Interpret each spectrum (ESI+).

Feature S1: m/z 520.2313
**high, 40-100%** 373.1783 [C17H29N2O5S+]
**mid, 10-40%** 76.0218 [C2H6NS+] 162.0217 [C5H8NO3S+] 179.0485 195.1378 [C12H19O2+] 252.1414 [C14H22NOS+] 270.1487 288.1614 [C14H26NO3S+]
**low, 0-10%** 81.0699 [C6H9+] 102.0549 116.0160 129.0654 [C5H9N2O2+] 144.0110 [C5H6NO2S+] 149.1327 [C11H17+] 159.1176 177.1267 [C12H17O+] 233.0590 327.1744
ID: Likely formula C22H37N3O9S ([M+H]+, ion C22H38N3O9S+). Observed at 2.8 min.

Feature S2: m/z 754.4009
**high, 40-100%** 95.0490 [C6H7O+] 479.2784 497.2889 [C30H41O6+]
**mid, 10-40%** 97.0646 [C6H9O+] 107.0854 [C8H11+] 109.1011 [C8H13+] 111.0802 [C7H11O+] 123.0802 [C8H11O+] 135.0802 [C9H11O+] 137.0957 [C9H13O+] 145.1010 [C11H13+] 159.1167 [C12H15+] 161.0959 [C11H13O+] 163.1114 [C11H15O+] 187.1115 [C13H15O+] 215.1067 [C14H15O2+] 229.1582 [C16H21O+] 461.2674
ID: Tentative composition C38H60NO14+. Observed at 2.8 min.

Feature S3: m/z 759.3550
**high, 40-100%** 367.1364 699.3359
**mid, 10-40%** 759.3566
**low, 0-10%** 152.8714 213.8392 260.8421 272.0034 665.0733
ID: Likely formula C38H56O14 ([M+Na]+, ion C38H56NaO14+). Observed at 2.8 min.

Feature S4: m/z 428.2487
**high, 40-100%** 85.0284 [C4H5O2+] 97.0283 [C5H5O2+] 145.0494 [C6H9O4+]
**mid, 10-40%** 115.0389 [C5H7O3+] 127.0388 [C6H7O3+] 133.0493 [C5H9O4+] 163.0602 [C6H11O5+]
**low, 0-10%** 81.0335 [C5H5O+] 87.0441 [C4H7O2+] 91.0390 [C3H7O3+] 99.0440 [C5H7O2+] 109.0285 [C6H5O2+] 150.0762 193.0491 223.0598 [C11H11O5+] 241.0710 259.0811
ID: Likely formula C18H34O10 ([M+NH4]+, ion C18H38NO10+). Likely class: Fatty Acyls. Observed at 2.8 min.

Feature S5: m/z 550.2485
**high, 40-100%** 163.0751 [C10H11O2+]
**mid, 10-40%** 105.0334 [C7H5O+] 239.1275 [C13H19O4+]
**low, 0-10%** 85.0285 [C4H5O2+] 97.0283 [C5H5O2+] 117.0906 [C6H13O2+] 127.0387 145.0492
ID: Likely formula C24H36O13 ([M+NH4]+, ion C24H40NO13+). Observed at 2.9 min.

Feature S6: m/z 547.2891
**high, 40-100%** 83.0491 [C5H7O+] 135.0801 [C9H11O+] 149.0958 [C10H13O+] 385.2363 [C24H33O4+]
**mid, 10-40%** 97.0285 [C5H5O2+] 121.1008 [C9H13+] 161.0960 [C11H13O+] 175.1116 [C12H15O+] 177.1271 [C12H17O+] 219.1376 [C14H19O2+] 307.2039 [C22H27O+] 325.2159 [C22H29O2+] 367.2264 [C24H31O3+] 481.2601 [C29H37O6+]
**low, 0-10%** 85.0284 [C4H5O2+] 93.0702 [C7H9+] 105.0698 [C8H9+] 357.2424 [C23H33O3+]
ID: The ion is C30H43O9+. Likely class: Steroids and steroid derivatives. Observed at 2.9 min.

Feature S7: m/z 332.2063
**high, 40-100%** 332.2059 [C16H30NO6+ precursor]
**mid, 10-40%** 296.1851 [C16H26NO4+] 314.1952 [C16H28NO5+]
**low, 0-10%** 80.0494 81.0701 [C6H9+] 82.0768 87.0442 [C4H7O2+] 91.0540 94.0650 95.0853 [C7H11+] 96.0805 105.0697 [C8H9+] 107.0488 [C7H7O+] 107.0849 108.0809 121.1012 164.1426 [C11H18N+] 206.1546
ID: The ion is C16H30NO6+. Observed at 2.9 min.

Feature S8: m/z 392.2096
**high, 40-100%** 81.0699 [C6H9+] 95.0854 [C7H11+] 107.0852 [C8H11+] 109.1009 [C8H13+] 121.1012 [C9H13+] 189.1633 [C14H21+] 253.1799 [C15H25O3+] 287.1669 [C15H27O3S+] 392.2068 [C18H34NO6S+ precursor]
**mid, 10-40%** 79.0542 [C6H7+] 88.0393 [C3H6NO2+] 93.0697 [C7H9+] 123.1167 [C9H15+] 133.1009 [C10H13+] 149.0235 [C8H5O3+] 225.1846 [C14H25O2+] 285.1517 [C15H25O3S+] 303.1621 [C15H27O4S+]
ID: Likely formula C18H33NO6S ([M+H]+, ion C18H34NO6S+). Observed at 2.9 min.

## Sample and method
Organism or sample type: Cucumis melo
Mass spectrometer: Q Exactive
Study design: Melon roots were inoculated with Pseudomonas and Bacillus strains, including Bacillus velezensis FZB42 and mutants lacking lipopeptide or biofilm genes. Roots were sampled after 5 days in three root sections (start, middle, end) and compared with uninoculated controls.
Run details: genotype: FZB42 fen mutant; material: root, start section; treatment: Bacillus velezensis FZB42; time: 5 days
Study: bacterized roots
Keywords: Bacterized melon roots
